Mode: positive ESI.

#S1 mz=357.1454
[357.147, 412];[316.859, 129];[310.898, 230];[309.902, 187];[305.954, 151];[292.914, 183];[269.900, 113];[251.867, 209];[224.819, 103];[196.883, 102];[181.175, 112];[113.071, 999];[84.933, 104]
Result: No annotation. It comes off at 7.8 min.

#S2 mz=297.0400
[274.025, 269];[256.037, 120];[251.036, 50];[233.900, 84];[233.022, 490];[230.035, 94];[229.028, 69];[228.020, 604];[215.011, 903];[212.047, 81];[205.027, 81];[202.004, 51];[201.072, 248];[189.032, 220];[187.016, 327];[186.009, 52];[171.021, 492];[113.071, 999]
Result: Not annotated. It comes off at 7.8 min.

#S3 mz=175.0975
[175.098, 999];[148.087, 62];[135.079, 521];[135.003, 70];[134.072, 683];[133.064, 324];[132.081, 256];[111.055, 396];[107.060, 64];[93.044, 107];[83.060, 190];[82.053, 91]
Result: Ion formula C9H11N4+; adduct and structure open. (p = 1.00). It comes off at 8.4 min.

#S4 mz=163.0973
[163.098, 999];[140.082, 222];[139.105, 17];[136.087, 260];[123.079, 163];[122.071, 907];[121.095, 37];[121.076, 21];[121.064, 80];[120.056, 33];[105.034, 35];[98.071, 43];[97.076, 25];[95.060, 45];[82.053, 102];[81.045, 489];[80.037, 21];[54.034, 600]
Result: Ion formula C8H11N4+; adduct and structure open. (p = 1.00). It comes off at 8.6 min.

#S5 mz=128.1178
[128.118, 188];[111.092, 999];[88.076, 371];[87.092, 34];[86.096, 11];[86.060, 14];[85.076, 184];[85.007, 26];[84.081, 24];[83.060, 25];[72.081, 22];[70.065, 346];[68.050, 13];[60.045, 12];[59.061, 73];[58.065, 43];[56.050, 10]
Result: Ion formula C6H14N3+; adduct and structure open. (p = 1.00). It comes off at 8.3 min.
Chance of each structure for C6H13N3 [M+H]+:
  2-(2-methyl-4,5-dihydroimidazol-1-yl)ethanamine, CC1=NCCN1CCN: 0.23
  (2-methyl-1,4,5,6-tetrahydropyrimidin-6-yl)methanamine, CC1=NCCC(CN)N1: 0.12
  other: 0.65

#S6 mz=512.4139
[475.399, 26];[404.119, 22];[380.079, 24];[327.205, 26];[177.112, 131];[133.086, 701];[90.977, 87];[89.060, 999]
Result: Peaks explained: 133.086 C6H13O3+, 89.060 C4H9O2+. C26H58NO8+; most likely C26H54O8 as [M+NH4]+. No structure assigned. Class: Organooxygen compounds. (p = 0.95). It comes off at 8.0 min.
Chance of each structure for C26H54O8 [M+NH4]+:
  Dodecylheptaglycol, CCCCCCCCCCCCOCCOCCOCCOCCOCCOCCOCCO: 0.30
  CCCCCCCCCCC(C)OCCOCCOCCOCCOCCOCCOCCO (in silico): 0.05
  other: 0.65

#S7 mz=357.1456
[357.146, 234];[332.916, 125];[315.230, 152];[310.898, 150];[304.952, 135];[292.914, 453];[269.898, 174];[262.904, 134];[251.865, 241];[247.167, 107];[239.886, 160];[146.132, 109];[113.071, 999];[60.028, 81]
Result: No annotation. It comes off at 8.0 min.

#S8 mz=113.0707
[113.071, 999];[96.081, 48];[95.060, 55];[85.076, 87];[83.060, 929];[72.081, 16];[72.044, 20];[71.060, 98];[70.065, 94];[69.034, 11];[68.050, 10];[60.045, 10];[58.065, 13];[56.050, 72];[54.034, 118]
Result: Ion formula C5H9N2O+; adduct and structure open. (p = 1.00). It comes off at 8.3 min.

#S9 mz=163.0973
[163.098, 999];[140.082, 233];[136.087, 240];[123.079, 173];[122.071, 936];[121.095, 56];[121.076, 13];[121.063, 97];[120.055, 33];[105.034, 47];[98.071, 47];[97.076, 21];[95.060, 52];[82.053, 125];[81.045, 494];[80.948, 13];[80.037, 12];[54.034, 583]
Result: Assigned ions: 136.087 C7H10N3+, 122.071 C6H8N3+, 98.071 C4H8N3+, 95.060 C5H7N2+, 81.045 C4H5N2+, 54.034 C3H4N+. Ion formula C8H11N4+; adduct and structure open. (p = 1.00). It comes off at 8.5 min.

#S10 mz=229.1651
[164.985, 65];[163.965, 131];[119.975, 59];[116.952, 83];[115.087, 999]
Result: Ion formula C10H21N4O2+; adduct and structure open. (p = 0.98). It comes off at 8.3 min.

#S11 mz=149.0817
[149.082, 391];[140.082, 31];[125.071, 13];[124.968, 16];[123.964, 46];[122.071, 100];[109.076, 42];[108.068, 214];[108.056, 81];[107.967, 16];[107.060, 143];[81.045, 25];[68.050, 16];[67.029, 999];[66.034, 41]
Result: Main product ions: 122.071 C6H8N3+, 109.076 C6H9N2+, 108.056 C5H6N3+, 107.060 C6H7N2+, 67.029 C3H3N2+, 66.034 C4H4N+. Ion formula C7H9N4+; adduct and structure open. (p = 1.00). It comes off at 8.5 min.

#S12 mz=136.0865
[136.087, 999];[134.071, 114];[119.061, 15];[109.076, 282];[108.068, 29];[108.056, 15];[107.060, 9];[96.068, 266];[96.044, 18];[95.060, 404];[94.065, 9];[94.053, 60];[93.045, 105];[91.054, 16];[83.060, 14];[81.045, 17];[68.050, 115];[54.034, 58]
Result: Fragments: 109.076 C6H9N2+, 95.060 C5H7N2+, 93.045 C5H5N2+, 81.045 C4H5N2+, 68.050 C4H6N+, 54.034 C3H4N+. Ion formula C7H10N3+; adduct and structure open. (p = 1.00). It comes off at 8.5 min.

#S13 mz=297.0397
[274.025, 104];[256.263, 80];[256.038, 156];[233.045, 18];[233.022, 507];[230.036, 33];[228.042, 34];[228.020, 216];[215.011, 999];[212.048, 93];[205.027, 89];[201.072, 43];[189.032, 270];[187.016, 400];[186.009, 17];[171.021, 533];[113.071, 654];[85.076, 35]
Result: No annotation. It comes off at 8.3 min.

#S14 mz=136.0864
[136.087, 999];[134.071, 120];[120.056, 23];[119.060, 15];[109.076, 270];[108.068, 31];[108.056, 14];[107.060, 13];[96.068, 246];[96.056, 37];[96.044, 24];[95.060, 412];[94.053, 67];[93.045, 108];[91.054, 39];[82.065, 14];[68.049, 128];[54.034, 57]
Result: Ion formula C7H10N3+; adduct and structure open. (p = 1.00). It comes off at 8.4 min.

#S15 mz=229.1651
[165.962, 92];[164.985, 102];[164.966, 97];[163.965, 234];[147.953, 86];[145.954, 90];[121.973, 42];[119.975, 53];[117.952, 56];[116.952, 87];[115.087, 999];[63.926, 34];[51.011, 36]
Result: Ion formula C10H21N4O2+; adduct and structure open. (p = 0.99). It comes off at 7.7 min.

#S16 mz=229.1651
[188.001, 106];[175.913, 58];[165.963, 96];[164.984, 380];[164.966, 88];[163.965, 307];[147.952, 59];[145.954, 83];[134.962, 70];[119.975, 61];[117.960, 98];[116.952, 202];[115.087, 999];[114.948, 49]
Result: Ion formula C10H21N4O2+; adduct and structure open. (p = 0.99). It comes off at 7.5 min.

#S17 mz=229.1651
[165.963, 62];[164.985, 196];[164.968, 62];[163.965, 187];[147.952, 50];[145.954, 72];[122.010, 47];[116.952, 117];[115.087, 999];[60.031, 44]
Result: Ion formula C10H21N4O2+; adduct and structure open. (p = 0.99). It comes off at 8.3 min.

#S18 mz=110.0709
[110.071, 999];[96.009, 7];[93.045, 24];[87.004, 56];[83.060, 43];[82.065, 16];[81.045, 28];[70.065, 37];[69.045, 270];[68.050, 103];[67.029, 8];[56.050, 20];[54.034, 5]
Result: Ion formula C5H8N3+; adduct and structure open. (p = 1.00). It comes off at 8.6 min.

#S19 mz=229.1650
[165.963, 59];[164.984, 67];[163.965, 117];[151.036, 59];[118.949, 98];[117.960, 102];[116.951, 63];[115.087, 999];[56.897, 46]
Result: Ion formula C10H21N4O2+; adduct and structure open. (p = 0.99). It comes off at 8.2 min.

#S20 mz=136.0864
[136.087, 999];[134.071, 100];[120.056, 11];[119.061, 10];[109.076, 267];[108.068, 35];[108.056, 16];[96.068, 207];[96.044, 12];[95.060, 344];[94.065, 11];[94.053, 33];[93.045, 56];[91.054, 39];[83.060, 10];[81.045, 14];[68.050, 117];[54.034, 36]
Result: Ion formula C7H10N3+; adduct and structure open. (p = 1.00). It comes off at 8.3 min.

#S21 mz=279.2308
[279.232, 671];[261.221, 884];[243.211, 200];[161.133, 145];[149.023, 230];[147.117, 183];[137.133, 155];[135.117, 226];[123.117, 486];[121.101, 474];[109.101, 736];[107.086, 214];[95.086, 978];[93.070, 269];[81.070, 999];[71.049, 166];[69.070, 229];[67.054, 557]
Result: Ion formula C18H31O2+; adduct and structure open. Class: Fatty Acyls. (p = 1.00). It comes off at 7.5 min.

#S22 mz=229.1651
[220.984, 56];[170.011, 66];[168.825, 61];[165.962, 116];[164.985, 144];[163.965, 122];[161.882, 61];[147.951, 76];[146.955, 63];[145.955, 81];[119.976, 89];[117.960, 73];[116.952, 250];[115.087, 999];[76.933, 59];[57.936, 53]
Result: Ion formula C10H21N4O2+; adduct and structure open. (p = 0.99). It comes off at 7.9 min.

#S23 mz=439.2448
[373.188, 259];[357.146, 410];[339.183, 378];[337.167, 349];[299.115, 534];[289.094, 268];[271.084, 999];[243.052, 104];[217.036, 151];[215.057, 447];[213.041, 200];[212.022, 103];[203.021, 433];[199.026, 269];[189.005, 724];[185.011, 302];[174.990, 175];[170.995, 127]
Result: No confident match or formula. It comes off at 7.7 min.

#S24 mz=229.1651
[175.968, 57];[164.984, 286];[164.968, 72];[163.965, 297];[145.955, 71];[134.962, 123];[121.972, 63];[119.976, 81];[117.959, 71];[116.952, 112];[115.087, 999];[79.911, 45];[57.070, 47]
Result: Ion formula C10H21N4O2+; adduct and structure open. (p = 0.99). It comes off at 7.6 min.

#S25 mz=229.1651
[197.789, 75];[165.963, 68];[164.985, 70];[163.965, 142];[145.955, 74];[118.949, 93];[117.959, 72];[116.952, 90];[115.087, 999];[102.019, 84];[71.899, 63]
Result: Ion formula C10H21N4O2+; adduct and structure open. (p = 0.99). It comes off at 8.1 min.

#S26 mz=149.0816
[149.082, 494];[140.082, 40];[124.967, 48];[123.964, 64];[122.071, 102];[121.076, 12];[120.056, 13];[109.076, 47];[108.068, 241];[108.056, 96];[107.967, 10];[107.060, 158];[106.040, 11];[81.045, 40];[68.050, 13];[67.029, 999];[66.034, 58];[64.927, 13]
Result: Ion formula C7H9N4+; adduct and structure open. (p = 1.00). It comes off at 8.4 min.

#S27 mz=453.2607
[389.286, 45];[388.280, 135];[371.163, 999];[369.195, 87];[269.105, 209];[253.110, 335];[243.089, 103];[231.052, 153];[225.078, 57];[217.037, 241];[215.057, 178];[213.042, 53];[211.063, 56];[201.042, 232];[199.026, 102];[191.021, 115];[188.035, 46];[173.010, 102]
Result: Unknown. It comes off at 7.8 min.

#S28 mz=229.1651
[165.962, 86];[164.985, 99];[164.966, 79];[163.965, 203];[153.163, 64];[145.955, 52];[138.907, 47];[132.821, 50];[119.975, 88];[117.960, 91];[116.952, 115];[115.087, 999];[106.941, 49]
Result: Ion formula C10H21N4O2+; adduct and structure open. (p = 0.99). It comes off at 8.0 min.

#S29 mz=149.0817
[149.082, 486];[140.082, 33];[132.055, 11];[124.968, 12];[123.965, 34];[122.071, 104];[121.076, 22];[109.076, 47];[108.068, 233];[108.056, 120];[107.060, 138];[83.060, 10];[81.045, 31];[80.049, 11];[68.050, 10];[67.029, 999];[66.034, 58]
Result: Ion formula C7H9N4+; adduct and structure open. (p = 1.00). It comes off at 8.6 min.

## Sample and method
Sample origin: Ursus arctos
Mass spectrometer: Q Exactive
Sample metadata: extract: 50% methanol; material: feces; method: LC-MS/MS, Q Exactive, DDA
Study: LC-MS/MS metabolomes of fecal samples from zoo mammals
Tags: Feces
Repository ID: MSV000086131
